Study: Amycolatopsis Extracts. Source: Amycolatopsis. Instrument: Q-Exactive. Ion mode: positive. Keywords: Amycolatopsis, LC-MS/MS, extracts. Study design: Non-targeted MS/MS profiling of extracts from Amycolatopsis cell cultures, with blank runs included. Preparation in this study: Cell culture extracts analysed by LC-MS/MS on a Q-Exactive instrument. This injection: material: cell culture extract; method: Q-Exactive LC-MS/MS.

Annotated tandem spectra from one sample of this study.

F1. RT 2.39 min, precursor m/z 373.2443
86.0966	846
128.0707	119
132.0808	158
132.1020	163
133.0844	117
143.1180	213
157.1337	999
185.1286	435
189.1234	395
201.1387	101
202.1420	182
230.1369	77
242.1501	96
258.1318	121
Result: Ion C17H33N4O5+, likely [M+H]+ of C17H32N4O5; structure open. Likely class: Polypeptides.
Peaks: 86.0966: C5H12N+; 128.0707: C6H10NO2+; 132.0808: C9H10N+; 132.1020: C6H14NO2+; 143.1180: C7H15N2O+; 157.1337: C8H17N2O+; 185.1286: C9H17N2O2+; 189.1234: C8H17N2O3+; 201.1387: C13H17N2+; 242.1501: C11H20N3O3+; 258.1318: C10H18N4O4+•

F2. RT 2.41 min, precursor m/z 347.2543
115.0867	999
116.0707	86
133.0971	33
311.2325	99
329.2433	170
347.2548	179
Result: Ion C17H35N2O5+, likely [M+H]+ of C17H34N2O5; structure open.
Peaks: 115.0867: C5H11N2O+; 116.0707: C5H10NO2+; 311.2325: C17H31N2O3+ (2 H2O lost); 329.2433: C17H33N2O4+ (H2O lost); 347.2548: C17H35N2O5+ (precursor)
Possible structures for C17H34N2O5 [M+H]+ (probability): CC(O)CCCCCCC(O)CC(=O)NC(CCCCN)C(=O)O (in silico), p=0.10; none of these, p=0.90

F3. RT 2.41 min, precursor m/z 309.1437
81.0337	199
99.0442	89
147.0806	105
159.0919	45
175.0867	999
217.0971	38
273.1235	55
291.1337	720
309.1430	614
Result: Ion C15H21N2O5+, likely [M+H]+ of C15H20N2O5; structure open.
Peaks: 81.0337: C5H5O+; 99.0442: C5H7O2+; 147.0806: C10H11O+; 159.0919: C10H11N2+; 175.0867: C10H11N2O+; 273.1235: C15H17N2O3+ (2 H2O lost); 291.1337: C15H19N2O4+ (H2O lost); 309.1430: C15H21N2O5+ (precursor)
Possible structures for C15H20N2O5 [M+H]+ (probability): Cc1cc2ncc(=O)n(CC(O)C(O)C(O)CO)c2cc1C, p=0.44; none of these, p=0.56

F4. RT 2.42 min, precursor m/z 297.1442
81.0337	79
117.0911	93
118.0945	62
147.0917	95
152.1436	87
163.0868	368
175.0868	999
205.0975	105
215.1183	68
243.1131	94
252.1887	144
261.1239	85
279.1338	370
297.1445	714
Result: Ion C14H21N2O5+, likely [M+H]+ of C14H20N2O5; structure open.
Peaks: 81.0337: C5H5O+; 117.0911: C6H13O2+; 147.0917: C9H11N2+; 152.1436: C10H18N+; 163.0868: C9H11N2O+; 175.0868: C10H11N2O+; 205.0975: C11H13N2O2+ (C3H8O3 lost); 215.1183: C13H15N2O+ (CH6O4 lost); 243.1131: C14H15N2O2+ (3 H2O lost); 261.1239: C14H17N2O3+ (2 H2O lost); 279.1338: C14H19N2O4+ (H2O lost); 297.1445: C14H21N2O5+ (precursor)
Possible structures for C14H20N2O5 [M+H]+ (probability): Cc1cc2[nH]c(=O)n(CC(O)C(O)C(O)CO)c2cc1C (in silico), p=0.16; none of these, p=0.84

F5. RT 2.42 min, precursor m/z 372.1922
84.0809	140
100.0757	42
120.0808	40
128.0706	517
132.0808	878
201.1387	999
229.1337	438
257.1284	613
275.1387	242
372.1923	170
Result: Ion C20H26N3O4+, likely [M+H]+ of C20H25N3O4; structure open.
Peaks: 84.0809: C5H10N+; 100.0757: C5H10NO+; 128.0706: C6H10NO2+; 132.0808: C9H10N+; 201.1387: C13H17N2+; 229.1337: C14H17N2O+; 257.1284: C15H17N2O2+; 275.1387: C15H19N2O3+ (C5H7NO lost); 372.1923: C20H26N3O4+ (precursor)

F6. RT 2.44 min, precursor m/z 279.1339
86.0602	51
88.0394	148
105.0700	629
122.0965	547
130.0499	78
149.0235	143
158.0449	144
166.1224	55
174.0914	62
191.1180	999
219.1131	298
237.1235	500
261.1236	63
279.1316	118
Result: Ion formula C14H19N2O4+; adduct and structure open. Possibly an in-source product of F4.
Peaks: 86.0602: C4H8NO+; 88.0394: C3H6NO2+; 105.0700: C8H9+; 122.0965: C8H12N+; 130.0499: C5H8NO3+; 149.0235: C8H5O3+; 158.0449: C6H8NO4+; 166.1224: C10H16NO+; 174.0914: C11H12NO+; 191.1180: C11H15N2O+ (C3H4O3 lost); 219.1131: C12H15N2O2+ (C2H4O2 lost); 237.1235: C12H17N2O3+ (C2H2O lost); 261.1236: C14H17N2O3+ (H2O lost); 279.1316: C14H19N2O4+ (precursor)

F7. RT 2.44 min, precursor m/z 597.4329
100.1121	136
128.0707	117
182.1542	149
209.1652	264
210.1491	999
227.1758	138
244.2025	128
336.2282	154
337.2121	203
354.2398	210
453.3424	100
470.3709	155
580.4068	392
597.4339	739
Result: Ion C30H57N6O6+, likely [M+H]+ of C30H56N6O6; structure open.
Peaks: 100.1121: C6H14N+; 128.0707: C6H10NO2+; 182.1542: C11H20NO+; 209.1652: C12H21N2O+; 210.1491: C12H20NO2+; 227.1758: C12H23N2O2+; 244.2025: C12H26N3O2+; 336.2282: C18H30N3O3+; 337.2121: C18H29N2O4+; 354.2398: C18H32N3O4+; 470.3709: C24H48N5O4+; 580.4068: C30H54N5O6+ (NH3 lost); 597.4339: C30H57N6O6+ (precursor)
Possible structures for C30H56N6O6 [M+H]+ (probability): NC(=O)CCCCC(=O)NCCCCCCNC(=O)CCCCC(=O)NCCCCCCNC(=O)CCCCC(N)=O (in silico), p=0.14; none of these, p=0.86

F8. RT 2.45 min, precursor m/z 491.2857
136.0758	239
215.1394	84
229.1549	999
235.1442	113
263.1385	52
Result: Ion formula C25H39N4O6+; adduct and structure open. Likely class: Carboxylic acids and derivatives.
Peaks: 136.0758: C8H10NO+; 215.1394: C10H19N2O3+; 229.1549: C11H21N2O3+; 235.1442: C13H19N2O2+; 263.1385: C14H19N2O3+

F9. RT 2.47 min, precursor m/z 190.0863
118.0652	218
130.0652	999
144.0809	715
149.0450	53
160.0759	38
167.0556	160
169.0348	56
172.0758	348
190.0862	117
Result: Ion C11H12NO2+, likely [M+H]+ of C11H11NO2; structure open. Likely class: Indoles and derivatives.
Peaks: 118.0652: C8H8N+ (C3H4O2 lost); 130.0652: C9H8N+ (C2H4O2 lost); 144.0809: C10H10N+ (CH2O2 lost); 172.0758: C11H10NO+ (H2O lost); 190.0862: C11H12NO2+ (precursor)
Possible structures for C11H11NO2 [M+H]+ (probability): 2-hydroxy-3-(1H-indol-3-yl)propanal, O=CC(O)Cc1c[nH]c2ccccc12, p=0.25; 2-hydroxy-3-(1H-indol-2-yl)propanal, O=CC(O)Cc1cc2ccccc2[nH]1, p=0.05; none of these, p=0.70

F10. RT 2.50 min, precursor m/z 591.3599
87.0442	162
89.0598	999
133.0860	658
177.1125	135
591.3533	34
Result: [M+H]+, C26H54O14, OCCOCCOCCOCCOCCOCCOCCOCCOCCOCCOCCOCCOCCO, HO-PEG13-OH [level 2].
Peaks: 87.0442: C4H7O2+; 89.0598: C4H9O2+; 133.0860: C6H13O3+; 177.1125: C8H17O4+; 591.3533: C26H55O14+ (precursor)

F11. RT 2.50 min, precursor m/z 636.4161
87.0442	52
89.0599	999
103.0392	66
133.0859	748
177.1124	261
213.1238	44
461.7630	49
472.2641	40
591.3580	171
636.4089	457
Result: Ion C28H62NO14+, likely [M+NH4]+ of C28H58O14; structure open. Likely class: Organooxygen compounds.
Peaks: 87.0442: C4H7O2+; 89.0599: C4H9O2+; 103.0392: C4H7O3+; 133.0859: C6H13O3+; 177.1124: C8H17O4+; 591.3580: C26H55O14+ (C2H7N lost)
Possible structures for C28H58O14 [M+NH4]+ (probability): CCOCCOCCOCCOCCOCCOCCOCCOCCOCCOCCOCCOCCOCCO, p=0.19; OCCOCCOCCOCCOCCOCCOCCCCOCCOCCOCCOCCOCCOCCO (in silico), p=0.13; none of these, p=0.68

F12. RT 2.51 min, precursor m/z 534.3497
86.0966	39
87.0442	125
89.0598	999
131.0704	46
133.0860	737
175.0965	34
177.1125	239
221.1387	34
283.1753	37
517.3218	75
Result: Ion C23H52NO12+, likely [M+NH4]+ of C23H48O12; structure open. Likely class: Organooxygen compounds.
Peaks: 87.0442: C4H7O2+; 89.0598: C4H9O2+; 131.0704: C6H11O3+; 133.0860: C6H13O3+; 177.1125: C8H17O4+; 517.3218: C23H49O12+ (NH3 lost)
Possible structures for C23H48O12 [M+NH4]+ (probability): CC(O)COCCOCCOCCOCCOCCOCCOCCOCCOCCOCCO, p=0.30; COCCOCCOCCOCCOCCOCCOCCOCCOCCOCCOCCO, p=0.28; OCCCOCCOCCOCCOCCOCCOCCOCCOCCOCCOCCO, p=0.12; CC(CO)OCCOCCOCCOCCOCCOCCOCCOCCOCCOCCO (in silico), p=0.03; none of these, p=0.27

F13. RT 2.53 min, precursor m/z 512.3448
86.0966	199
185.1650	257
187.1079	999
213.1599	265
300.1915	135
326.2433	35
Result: Ion C25H46N5O6+, likely [M+H]+ of C25H45N5O6; structure open.
Peaks: 86.0966: C5H12N+; 185.1650: C10H21N2O+; 187.1079: C8H15N2O3+; 213.1599: C11H21N2O2+; 300.1915: C14H26N3O4+

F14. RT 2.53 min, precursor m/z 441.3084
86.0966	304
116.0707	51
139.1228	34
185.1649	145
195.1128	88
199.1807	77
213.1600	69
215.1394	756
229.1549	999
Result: Ion C22H41N4O5+, likely [M+H]+ of C22H40N4O5; structure open.
Peaks: 86.0966: C5H12N+; 116.0707: C5H10NO2+; 185.1649: C10H21N2O+; 195.1128: C10H15N2O2+; 199.1807: C11H23N2O+; 213.1600: C11H21N2O2+; 215.1394: C10H19N2O3+; 229.1549: C11H21N2O3+

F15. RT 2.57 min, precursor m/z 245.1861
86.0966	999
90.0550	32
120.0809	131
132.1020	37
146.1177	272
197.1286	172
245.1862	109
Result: Ion C12H25N2O3+, likely [M+H]+ of C12H24N2O3; structure open.
Peaks: 86.0966: C5H12N+; 120.0809: C8H10N+; 146.1177: C7H16NO2+ (C5H9NO lost); 197.1286: C10H17N2O2+ (C2H8O lost); 245.1862: C12H25N2O3+ (precursor)
Possible structures for C12H24N2O3 [M+H]+ (probability): Leucylleucine, CC(C)CC(N)C(=O)NC(CC(C)C)C(=O)O, p=0.17; H-Leu-Ile-OH, CCC(C)C(NC(=O)C(N)CC(C)C)C(=O)O, p=0.06; Isoleucylisoleucine, CCC(C)C(N)C(=O)NC(C(=O)O)C(C)CC, p=0.03; none of these, p=0.74

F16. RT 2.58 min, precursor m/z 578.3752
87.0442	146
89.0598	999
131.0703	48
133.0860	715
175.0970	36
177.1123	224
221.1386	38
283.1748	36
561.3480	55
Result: Ion C25H56NO13+, likely [M+NH4]+ of C25H52O13; structure open. Likely class: Organooxygen compounds.
Peaks: 87.0442: C4H7O2+; 89.0598: C4H9O2+; 131.0703: C6H11O3+; 133.0860: C6H13O3+; 177.1123: C8H17O4+; 561.3480: C25H53O13+ (NH3 lost)
Possible structures for C25H52O13 [M+NH4]+ (probability): COCCOCCOCCOCCOCCOCCOCCOCCOCCOCCOCCOCCO, p=0.30; CC(O)COCCOCCOCCOCCOCCOCCOCCOCCOCCOCCOCCO, p=0.13; OCCCOCCOCCOCCOCCOCCOCCOCCOCCOCCOCCOCCO (in silico), p=0.04; none of these, p=0.53

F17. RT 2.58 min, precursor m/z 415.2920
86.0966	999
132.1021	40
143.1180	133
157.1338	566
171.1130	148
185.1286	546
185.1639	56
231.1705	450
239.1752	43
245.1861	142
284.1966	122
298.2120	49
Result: Ion C20H39N4O5+, likely [M+H]+ of C20H38N4O5; structure open.
Peaks: 86.0966: C5H12N+; 143.1180: C7H15N2O+; 157.1338: C8H17N2O+; 171.1130: C8H15N2O2+; 185.1286: C9H17N2O2+; 231.1705: C11H23N2O3+; 239.1752: C13H23N2O2+; 245.1861: C12H25N2O3+; 284.1966: C14H26N3O3+; 298.2120: C15H28N3O3+

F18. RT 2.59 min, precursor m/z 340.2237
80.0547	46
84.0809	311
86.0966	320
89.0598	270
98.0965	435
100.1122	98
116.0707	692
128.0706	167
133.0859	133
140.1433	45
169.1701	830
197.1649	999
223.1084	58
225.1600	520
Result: Ion C17H30N3O4+, likely [M+H]+ of C17H29N3O4; structure open.
Peaks: 84.0809: C5H10N+; 86.0966: C5H12N+; 98.0965: C6H12N+; 100.1122: C6H14N+; 116.0707: C5H10NO2+; 128.0706: C6H10NO2+; 140.1433: C9H18N+; 169.1701: C10H21N2+; 197.1649: C11H21N2O+; 223.1084: C11H15N2O3+; 225.1600: C12H21N2O2+

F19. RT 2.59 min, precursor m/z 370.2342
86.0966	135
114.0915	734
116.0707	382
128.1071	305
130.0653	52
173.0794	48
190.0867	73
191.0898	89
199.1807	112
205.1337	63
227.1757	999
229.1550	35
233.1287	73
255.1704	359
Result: Ion C18H32N3O5+, likely [M+H]+ of C18H31N3O5; structure open.
Peaks: 86.0966: C5H12N+; 114.0915: C6H12NO+; 116.0707: C5H10NO2+; 128.1071: C7H14NO+; 130.0653: C9H8N+; 190.0867: C11H12NO2+; 199.1807: C11H23N2O+; 205.1337: C12H17N2O+; 227.1757: C12H23N2O2+; 255.1704: C13H23N2O3+

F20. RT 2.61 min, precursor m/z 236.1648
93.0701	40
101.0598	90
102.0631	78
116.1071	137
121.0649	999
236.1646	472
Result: Ion C14H22NO2+, likely [M+H]+ of C14H21NO2; structure open. Likely class: Phenols.
Peaks: 93.0701: C7H9+; 101.0598: C5H9O2+; 116.1071: C6H14NO+; 121.0649: C8H9O+; 236.1646: C14H22NO2+ (precursor)
